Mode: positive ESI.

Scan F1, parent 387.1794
69.0352 1
93.0701 2
103.0535 1
105.0704 60 C8H9+
119.0492 2
121.0646 11 C8H9O+
129.0558 2
147.0652 3 C6H11O4+
263.0906 1
267.1221 5 C14H19O5+
281.1025 3 C14H17O6+
327.0797 1
369.1684 2 C22H25O5+ (loss of H2O)
387.1795 100 C22H27O6+ (precursor)
ID: Composition C22H27O6+; not identified further. RT = 39 s

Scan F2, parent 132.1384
55.0305 3
58.0669 8
70.0651 3 C4H8N+ (loss of C3H10O)
72.0807 4 C4H10N+ (loss of C3H8O)
73.0406 6
74.0607 2
86.0590 4
86.0965 74 C5H12N+ (loss of C2H6O)
90.0935 3
100.1093 5
114.1275 4 C7H16N+ (loss of H2O)
115.0858 25
115.1356 4
132.1377 100 C7H18NO+ (precursor)
ID: C7H18NO+; most likely C7H17NO as [M+H]+. No structure assigned. Class: Organonitrogen compounds. RT = 83 s

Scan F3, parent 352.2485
74.0970 100 C4H12N+
88.1130 4 C5H14N+
279.0998 11
352.2537 59
ID: Composition C20H34NO4+; not identified further. RT = 86 s

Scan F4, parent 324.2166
83.0893 1
97.0585 1
113.0725 1
115.0752 1
121.0387 1
138.0506 1
139.0424 1
149.0229 43 C8H5O3+
163.1083 3
181.0915 1
194.9254 2
205.0844 17
223.1013 2
238.9169 1
261.9990 1
279.0840 3
279.1582 34 C16H23O4+ (loss of C2H7N)
289.1646 10
289.2014 3
289.2482 3
307.1819 3
307.2026 3
307.2426 8
324.2186 100 C18H30NO4+ (precursor)
ID: Composition C18H30NO4+; not identified further. RT = 92 s

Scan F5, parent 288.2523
59.0627 7
88.1105 13
97.0988 12
106.0872 16 C4H12NO2+
109.0988 7
119.0839 9
137.1333 8 C10H17+
147.1131 7
151.1075 7
155.0880 7
179.1451 8
199.1552 10
204.1371 13
217.1974 25
228.9385 9
229.2172 16 C14H29O2+ (loss of C2H5NO)
235.1348 9
235.2049 48 C16H27O+ (loss of 2 H2O + NH3)
246.1472 10
253.1752 9
253.1875 7
253.2149 100 C16H29O2+ (loss of H2O + NH3)
271.1216 9
271.1419 18
271.1804 9
271.2260 88 C16H31O3+ (loss of NH3)
271.2589 14
288.2487 33
ID: Composition C16H34NO3+; not identified further. RT = 97 s.
Candidates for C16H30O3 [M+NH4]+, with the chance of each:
- 8-Oxohexadecanoic acid, CCCCCCCCC(=O)CCCCCCC(=O)O, p=5%
- 11-Oxohexadecanoic acid, CCCCCC(=O)CCCCCCCCCC(=O)O, p=3%
- 9-Oxohexadecanoic acid, CCCCCCCC(=O)CCCCCCCC(=O)O, p=3%
- none of these, p=89%

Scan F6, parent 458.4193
83.0506 4
85.1039 3
88.1132 30
89.0608 4
101.0631 3
111.0445 15 C6H7O2+
121.0620 4
125.0222 3
129.0551 18 C6H9O3+
133.0952 4
153.0220 5
165.0880 4
171.0255 4
247.1975 5
315.1799 36
359.1048 3
377.3430 4 C25H45O2+ (loss of C2H11NO2)
398.2783 6
398.2999 20
405.3647 3
423.3106 14
423.3848 70 C27H51O3+ (loss of H2O + NH3)
440.0119 5
441.3150 35
441.3317 21
441.3904 100 C27H53O4+ (loss of NH3)
441.4371 5
458.4167 68 C27H56NO4+ (precursor)
ID: Composition C27H56NO4+; not identified further. RT = 302 s

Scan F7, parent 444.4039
71.0876 2
121.0987 5
139.1107 9 C9H15O+
185.1169 80 C10H17O3+
203.1231 5
297.2382 6
315.2557 17
409.2457 4
409.3853 2
427.3772 100 C26H51O4+ (loss of NH3)
444.4023 25 C26H54NO4+ (precursor)
ID: C26H54NO4+; most likely C26H50O4 as [M+NH4]+. No structure assigned. RT = 332 s.
Candidates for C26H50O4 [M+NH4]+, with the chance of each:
- Dioctyl sebacate, CCCCCCCCOC(=O)CCCCCCCCC(=O)OCCCCCCCC, p=30%
- bis (2ethylhexyl) sebacate, CCCCC(CC)COC(=O)CCCCCCCCC(=O)OCC(CC)CCCC, p=9%
- bis(6-methylheptyl) decanedioate, CC(C)CCCCCOC(=O)CCCCCCCCC(=O)OCCCCCC(C)C, p=7%
- none of these, p=54%

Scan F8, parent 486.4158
57.0725 4
71.0875 7
85.1016 6 C6H13+
99.1169 3
101.0255 4
113.1327 2
127.1481 3
141.1636 3
155.1794 3
169.1952 6 C12H25+
183.2098 5 C13H27+
197.2243 4
199.0968 15 C10H15O4+
211.2398 3
253.2878 32 C18H37+
353.3058 36 C22H41O3+
469.3880 100 C28H53O5+ (loss of NH3)
486.4154 93 C28H56NO5+ (precursor)
ID: C28H56NO5+; most likely C28H52O5 as [M+NH4]+. No structure assigned. RT = 345 s

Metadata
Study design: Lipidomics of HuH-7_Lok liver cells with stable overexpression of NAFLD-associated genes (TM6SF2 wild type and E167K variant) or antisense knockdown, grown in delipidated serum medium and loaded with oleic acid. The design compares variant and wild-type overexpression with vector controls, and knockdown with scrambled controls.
Run type: standard
Method: positive mode QTOF
Material: lipid standards
Project: Metabolomics Workbench ST000680 - GNPS - Functional genomics study on Non Alcoholic fatty liver disease (NAFLD) - part III
Repository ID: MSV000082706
